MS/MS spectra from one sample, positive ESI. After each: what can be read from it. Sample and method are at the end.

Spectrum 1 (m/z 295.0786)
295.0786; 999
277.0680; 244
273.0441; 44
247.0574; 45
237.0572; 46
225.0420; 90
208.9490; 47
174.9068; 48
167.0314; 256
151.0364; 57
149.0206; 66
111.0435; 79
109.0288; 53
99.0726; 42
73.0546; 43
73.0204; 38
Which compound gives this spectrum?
Ion C12H16NaO7+, likely [M+Na]+ of C12H16O7; structure open. Estimated probability 0.94. Elutes at 0.4 min.
Assigned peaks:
- 109.0288 = C6H5O2+
- 111.0435 = C6H7O2+
- 149.0206 = C6H6NaO3+
- 151.0364 = C6H8NaO3+
- 167.0314 = C6H8NaO4+
- 247.0574 = C11H12NaO5+
- 277.0680 = C12H14NaO6+
- 295.0786 = precursor

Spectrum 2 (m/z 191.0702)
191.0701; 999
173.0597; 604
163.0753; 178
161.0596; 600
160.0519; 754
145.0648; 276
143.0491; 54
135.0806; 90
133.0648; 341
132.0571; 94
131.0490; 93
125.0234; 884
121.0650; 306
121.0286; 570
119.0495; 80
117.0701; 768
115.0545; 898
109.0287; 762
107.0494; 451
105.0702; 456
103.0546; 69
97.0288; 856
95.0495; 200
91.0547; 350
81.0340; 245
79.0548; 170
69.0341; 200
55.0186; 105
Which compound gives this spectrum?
Ion formula C11H11O3+; adduct and structure open. Estimated probability 1.00. Elutes at 0.4 min.
Assigned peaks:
- 55.0186 = C3H3O+
- 69.0341 = C4H5O+
- 79.0548 = C6H7+
- 81.0340 = C5H5O+
- 91.0547 = C7H7+
- 95.0495 = C6H7O+
- 97.0288 = C5H5O2+
- 103.0546 = C8H7+
- 105.0702 = C8H9+
- 107.0494 = C7H7O+
- 109.0287 = C6H5O2+
- 115.0545 = C9H7+
- 117.0701 = C9H9+
- 119.0495 = C8H7O+
- 121.0286 = C7H5O2+
- 121.0650 = C8H9O+
- 125.0234 = C6H5O3+
- 131.0490 = C9H7O+
- 132.0571 = C9H8O+•
- 133.0648 = C9H9O+
- 135.0806 = C9H11O+
- 143.0491 = C10H7O+
- 145.0648 = C10H9O+
- 160.0519 = C10H8O2+•
- 161.0596 = C10H9O2+
- 163.0753 = C10H11O2+
- 173.0597 = C11H9O2+
- 191.0701 = precursor

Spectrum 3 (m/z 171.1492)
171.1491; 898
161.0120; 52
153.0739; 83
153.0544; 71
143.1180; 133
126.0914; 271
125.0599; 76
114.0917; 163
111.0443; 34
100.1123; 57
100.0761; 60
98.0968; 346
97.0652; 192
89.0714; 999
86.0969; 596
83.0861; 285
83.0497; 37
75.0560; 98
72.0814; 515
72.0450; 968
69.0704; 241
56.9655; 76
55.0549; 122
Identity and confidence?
Ion C9H19N2O+, likely [M+H]+ of C9H18N2O; structure open. Estimated probability 0.91. Elutes at 0.5 min.
Possible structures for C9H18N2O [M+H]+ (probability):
- 3-Cyclohexyl-1,1-dimethylurea, CN(C)C(=O)NC1CCCCC1, p=36%
- none of these, p=64%
Assigned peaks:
- 55.0549 = C4H7+
- 69.0704 = C5H9+
- 72.0450 = C3H6NO+
- 72.0814 = C4H10N+
- 75.0560 = C2H7N2O+
- 83.0861 = C6H11+
- 86.0969 = C5H12N+
- 89.0714 = C3H9N2O+
- 97.0652 = C6H9O+
- 98.0968 = C6H12N+
- 100.0761 = C5H10NO+
- 100.1123 = C6H14N+
- 114.0917 = C6H12NO+
- 126.0914 = C7H12NO+
- 143.1180 = C7H15N2O+
- 171.1491 = precursor

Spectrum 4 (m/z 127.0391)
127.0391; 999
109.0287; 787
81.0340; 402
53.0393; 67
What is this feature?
Ion formula C6H7O3+; adduct and structure open. Estimated probability 1.00. Elutes at 0.6 min.
Assigned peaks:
- 53.0393 = C4H5+
- 81.0340 = C5H5O+
- 109.0287 = C6H5O2+
- 127.0391 = precursor

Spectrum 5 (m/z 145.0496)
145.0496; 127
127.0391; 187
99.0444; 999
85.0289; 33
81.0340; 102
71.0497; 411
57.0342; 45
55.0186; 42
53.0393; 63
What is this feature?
Ion formula C6H9O4+; adduct and structure open. May be an in-source fragment. Estimated probability 1.00. Elutes at 0.5 min.
Assigned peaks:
- 53.0393 = C4H5+
- 55.0186 = C3H3O+
- 57.0342 = C3H5O+
- 71.0497 = C4H7O+
- 81.0340 = C5H5O+
- 99.0444 = C5H7O2+
- 127.0391 = C6H7O3+
- 145.0496 = precursor

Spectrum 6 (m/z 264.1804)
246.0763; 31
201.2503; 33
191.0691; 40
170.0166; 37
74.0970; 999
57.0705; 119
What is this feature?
Ion formula C12H26NO5+; adduct and structure open. Estimated probability 0.97. Elutes at 0.4 min.
Assigned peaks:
- 57.0705 = C4H9+
- 74.0970 = C4H12N+

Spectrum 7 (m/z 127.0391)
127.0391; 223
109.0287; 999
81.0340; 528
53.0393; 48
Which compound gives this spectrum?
Ion formula C6H7O3+; adduct and structure open. Estimated probability 1.00. Elutes at 0.5 min.
Assigned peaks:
- 53.0393 = C4H5+
- 81.0340 = C5H5O+
- 109.0287 = C6H5O2+
- 127.0391 = precursor

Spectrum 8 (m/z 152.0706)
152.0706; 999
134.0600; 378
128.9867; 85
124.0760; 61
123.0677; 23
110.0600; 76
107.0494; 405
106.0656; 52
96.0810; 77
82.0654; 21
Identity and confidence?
Ion formula C8H10NO2+; adduct and structure open. Estimated probability 1.00. Elutes at 0.5 min.
Possible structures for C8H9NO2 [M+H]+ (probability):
- Acetaminophen, CC(=O)Nc1ccc(O)cc1, p=21%
- Mandelamide, NC(=O)C(O)c1ccccc1, p=6%
- 4-Hydroxyphenylacetamide, NC(=O)Cc1ccc(O)cc1, p=4%
- none of these, p=69%
Assigned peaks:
- 82.0654 = C5H8N+
- 96.0810 = C6H10N+
- 106.0656 = C7H8N+
- 107.0494 = C7H7O+
- 110.0600 = C6H8NO+
- 124.0760 = C7H10NO+
- 134.0600 = C8H8NO+
- 152.0706 = precursor

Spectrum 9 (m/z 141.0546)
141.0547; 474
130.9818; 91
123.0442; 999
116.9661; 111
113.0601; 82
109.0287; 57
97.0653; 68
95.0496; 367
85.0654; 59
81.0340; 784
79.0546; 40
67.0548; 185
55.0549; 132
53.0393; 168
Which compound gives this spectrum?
Ion formula C7H9O3+; adduct and structure open. Estimated probability 1.00. Elutes at 0.5 min.
Assigned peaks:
- 53.0393 = C4H5+
- 55.0549 = C4H7+
- 67.0548 = C5H7+
- 79.0546 = C6H7+
- 81.0340 = C5H5O+
- 85.0654 = C5H9O+
- 95.0496 = C6H7O+
- 97.0653 = C6H9O+
- 109.0287 = C6H5O2+
- 113.0601 = C6H9O2+
- 123.0442 = C7H7O2+
- 141.0547 = precursor

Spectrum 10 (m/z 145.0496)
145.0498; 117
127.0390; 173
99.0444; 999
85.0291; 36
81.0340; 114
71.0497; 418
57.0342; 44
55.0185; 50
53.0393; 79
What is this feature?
Ion formula C6H9O4+; adduct and structure open. May be an in-source fragment. Estimated probability 1.00. Elutes at 0.6 min.
Assigned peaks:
- 53.0393 = C4H5+
- 55.0185 = C3H3O+
- 57.0342 = C3H5O+
- 71.0497 = C4H7O+
- 81.0340 = C5H5O+
- 99.0444 = C5H7O2+
- 127.0390 = C6H7O3+
- 145.0498 = precursor

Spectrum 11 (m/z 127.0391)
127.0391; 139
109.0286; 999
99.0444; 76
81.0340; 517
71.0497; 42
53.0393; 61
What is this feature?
Ion formula C6H7O3+; adduct and structure open. Estimated probability 1.00. Elutes at 0.4 min.
Assigned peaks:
- 53.0393 = C4H5+
- 71.0497 = C4H7O+
- 81.0340 = C5H5O+
- 99.0444 = C5H7O2+
- 109.0286 = C6H5O2+
- 127.0391 = precursor

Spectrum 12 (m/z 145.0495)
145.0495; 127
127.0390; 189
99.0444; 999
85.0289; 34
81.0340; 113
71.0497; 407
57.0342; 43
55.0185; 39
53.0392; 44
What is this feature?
Ion formula C6H9O4+; adduct and structure open. May be an in-source fragment. Estimated probability 1.00. Elutes at 0.4 min.
Assigned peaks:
- 53.0392 = C4H5+
- 57.0342 = C3H5O+
- 71.0497 = C4H7O+
- 81.0340 = C5H5O+
- 99.0444 = C5H7O2+
- 127.0390 = C6H7O3+
- 145.0495 = precursor

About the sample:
Listed for the study as a whole: Botrytis cinerea, Bacillus subtilis
MS platform: Q Exactive HF
Preparation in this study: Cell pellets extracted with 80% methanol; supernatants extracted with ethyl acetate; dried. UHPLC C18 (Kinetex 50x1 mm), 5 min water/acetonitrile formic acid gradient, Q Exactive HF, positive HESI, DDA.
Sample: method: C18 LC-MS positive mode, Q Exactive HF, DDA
Project: Botrytis-Bacillus - Interaction
MassIVE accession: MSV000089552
